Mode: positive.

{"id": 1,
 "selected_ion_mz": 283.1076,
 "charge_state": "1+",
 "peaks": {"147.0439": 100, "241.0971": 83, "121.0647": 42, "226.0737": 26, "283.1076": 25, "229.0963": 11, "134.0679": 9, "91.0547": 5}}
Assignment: Best ion formula, uncertain: C16H15N2O3+. This ion alone may not settle the call. Estimated probability 0.70. It comes off at 3.6 min.
Fragment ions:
- 91.0547 = C7H7+
- 121.0647 = C8H9O+
- 147.0439 = C9H7O2+
- 226.0737 = C13H10N2O2+•
- 229.0963 = C13H13N2O2+ (loss of C3H2O)
- 241.0971 = C14H13N2O2+ (loss of C2H2O)
- 283.1076 = C16H15N2O3+ precursor

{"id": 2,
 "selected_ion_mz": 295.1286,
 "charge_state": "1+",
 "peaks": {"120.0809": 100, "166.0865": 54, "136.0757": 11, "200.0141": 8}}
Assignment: Likely formula C14H18N2O5 ([M+H]+, ion C14H19N2O5+). Estimated probability 0.98. It comes off at 1.4 min.
Fragment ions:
- 120.0809 = C8H10N+
- 136.0757 = C8H10NO+
- 166.0865 = C9H12NO2+
Structure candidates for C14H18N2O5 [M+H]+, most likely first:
- Glutamylphenylalanine, NC(CCC(=O)NC(Cc1ccccc1)C(=O)O)C(=O)O 30%
- 4-amino-4-[(1-carboxy-2-phenylethyl)carbamoyl]butanoic acid, NC(CCC(=O)O)C(=O)NC(Cc1ccccc1)C(=O)O 5%
- not listed 65%

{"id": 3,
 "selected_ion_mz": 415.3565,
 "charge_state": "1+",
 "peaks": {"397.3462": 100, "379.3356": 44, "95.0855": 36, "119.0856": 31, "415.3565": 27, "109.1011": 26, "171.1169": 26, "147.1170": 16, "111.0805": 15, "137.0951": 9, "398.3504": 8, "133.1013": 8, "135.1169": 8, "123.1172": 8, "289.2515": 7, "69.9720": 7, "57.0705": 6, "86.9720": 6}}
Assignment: Composition C28H47O2+; not identified further. Estimated probability 1.00. It comes off at 8.7 min.
Fragment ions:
- 57.0705 = C4H9+
- 95.0855 = C7H11+
- 109.1011 = C8H13+
- 111.0805 = C7H11O+
- 119.0856 = C9H11+
- 123.1172 = C9H15+
- 133.1013 = C10H13+
- 135.1169 = C10H15+
- 137.0951 = C9H13O+
- 147.1170 = C11H15+
- 171.1169 = C13H15+
- 289.2515 = C20H33O+
- 379.3356 = C28H43+ (loss of 2 H2O)
- 397.3462 = C28H45O+ (loss of H2O)
- 415.3565 = C28H47O2+ precursor

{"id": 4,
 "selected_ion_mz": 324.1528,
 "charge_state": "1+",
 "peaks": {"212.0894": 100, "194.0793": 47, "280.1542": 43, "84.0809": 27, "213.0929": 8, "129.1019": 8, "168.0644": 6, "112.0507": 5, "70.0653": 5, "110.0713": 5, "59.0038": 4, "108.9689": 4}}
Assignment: Likely formula C13H23N3O5 ([M+Na]+, ion C13H23N3NaO5+). This ion alone may not settle the call. Estimated probability 0.92. It comes off at 0.5 min.
Fragment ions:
- 70.0653 = C4H8N+
- 84.0809 = C5H10N+
- 110.0713 = C5H8N3+
- 112.0507 = C4H6N3O+
- 129.1019 = C6H13N2O+
- 194.0793 = C8H13NNaO3+
- 212.0894 = C8H15NNaO4+

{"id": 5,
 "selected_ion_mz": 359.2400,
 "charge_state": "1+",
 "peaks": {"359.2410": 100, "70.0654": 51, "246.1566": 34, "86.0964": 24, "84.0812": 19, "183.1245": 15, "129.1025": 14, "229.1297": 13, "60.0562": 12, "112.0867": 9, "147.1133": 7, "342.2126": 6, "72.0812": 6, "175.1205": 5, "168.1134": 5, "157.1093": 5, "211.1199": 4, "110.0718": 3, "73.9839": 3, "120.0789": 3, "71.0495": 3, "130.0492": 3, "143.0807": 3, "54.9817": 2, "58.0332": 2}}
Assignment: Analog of isoleucylarginine (CCC(C)C(N)C(=O)NC(CCCN=C(N)N)C(=O)O); mass difference +71.0371, +C3H5NO. That gives C15H30N6O4 ([M+H]+). The link is tentative. It comes off at 0.5 min.
Fragment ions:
- 70.0654 = C4H8N+
- 72.0812 = C4H10N+
- 84.0812 = C5H10N+
- 86.0964 = C5H12N+
- 110.0718 = C5H8N3+
- 112.0867 = C5H10N3+
- 129.1025 = C6H13N2O+
- 147.1133 = C6H15N2O2+
- 168.1134 = C8H14N3O+
- 183.1245 = C8H15N4O+
- 229.1297 = C9H17N4O3+
- 246.1566 = C9H20N5O3+
- 342.2126 = C15H28N5O4+ (loss of NH3)
- 359.2410 = C15H31N6O4+ precursor

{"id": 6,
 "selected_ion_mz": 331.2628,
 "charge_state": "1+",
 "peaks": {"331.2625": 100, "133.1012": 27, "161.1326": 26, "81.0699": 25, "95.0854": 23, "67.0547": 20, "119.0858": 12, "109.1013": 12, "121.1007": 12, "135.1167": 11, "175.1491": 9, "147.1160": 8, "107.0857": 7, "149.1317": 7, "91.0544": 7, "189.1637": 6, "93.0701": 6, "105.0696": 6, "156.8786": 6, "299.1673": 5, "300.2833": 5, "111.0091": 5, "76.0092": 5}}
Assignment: Composition C22H35O2+; not identified further. Likely class: Fatty Acyls. Estimated probability 1.00. It comes off at 7.9 min.
Fragment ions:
- 67.0547 = C5H7+
- 81.0699 = C6H9+
- 91.0544 = C7H7+
- 93.0701 = C7H9+
- 95.0854 = C7H11+
- 105.0696 = C8H9+
- 107.0857 = C8H11+
- 109.1013 = C8H13+
- 119.0858 = C9H11+
- 121.1007 = C9H13+
- 133.1012 = C10H13+
- 135.1167 = C10H15+
- 147.1160 = C11H15+
- 149.1317 = C11H17+
- 161.1326 = C12H17+
- 189.1637 = C14H21+
- 331.2625 = C22H35O2+ precursor

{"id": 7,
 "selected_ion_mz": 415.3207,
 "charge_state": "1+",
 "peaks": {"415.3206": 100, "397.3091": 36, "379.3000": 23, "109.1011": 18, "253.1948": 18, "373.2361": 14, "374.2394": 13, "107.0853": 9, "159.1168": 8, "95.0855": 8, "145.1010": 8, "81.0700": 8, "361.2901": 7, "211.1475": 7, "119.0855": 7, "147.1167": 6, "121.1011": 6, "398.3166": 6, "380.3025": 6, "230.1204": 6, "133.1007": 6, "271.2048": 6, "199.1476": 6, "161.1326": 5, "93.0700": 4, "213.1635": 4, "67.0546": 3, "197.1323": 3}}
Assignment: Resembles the [M+H-2H2O]+ spectrum of 5beta-Bufol (CC(CCCC(C)(O)CO)C1CCC2C3C(O)CC4CC(O)CCC4(C)C3CC(O)C12C, m/z 417.3363); the precursor differs by -H2. Ion formula C27H43O3+. Treat the relationship as a lead only. It comes off at 4.5 min.
Fragment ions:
- 93.0700 = C7H9+
- 95.0855 = C7H11+
- 107.0853 = C8H11+
- 109.1011 = C8H13+
- 119.0855 = C9H11+
- 121.1011 = C9H13+
- 133.1007 = C10H13+
- 145.1010 = C11H13+
- 147.1167 = C11H15+
- 159.1168 = C12H15+
- 161.1326 = C12H17+
- 197.1323 = C15H17+
- 199.1476 = C15H19+
- 211.1475 = C16H19+
- 213.1635 = C16H21+
- 253.1948 = C19H25+
- 271.2048 = C19H27O+
- 361.2901 = C27H37+ (loss of 3 H2O)
- 379.3000 = C27H39O+ (loss of 2 H2O)
- 397.3091 = C27H41O2+ (loss of H2O)
- 398.3166 = C27H42O2+•
- 415.3206 = C27H43O3+ precursor

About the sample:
Sample origin: Rattus
MS platform: Q Exactive
Study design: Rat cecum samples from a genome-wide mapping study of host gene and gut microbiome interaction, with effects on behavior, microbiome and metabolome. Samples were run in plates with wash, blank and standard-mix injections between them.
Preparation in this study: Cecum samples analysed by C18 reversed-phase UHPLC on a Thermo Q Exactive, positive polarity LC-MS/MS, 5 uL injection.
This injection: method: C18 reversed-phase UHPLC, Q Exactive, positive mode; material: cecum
Data set: SEED - Rat Cecum
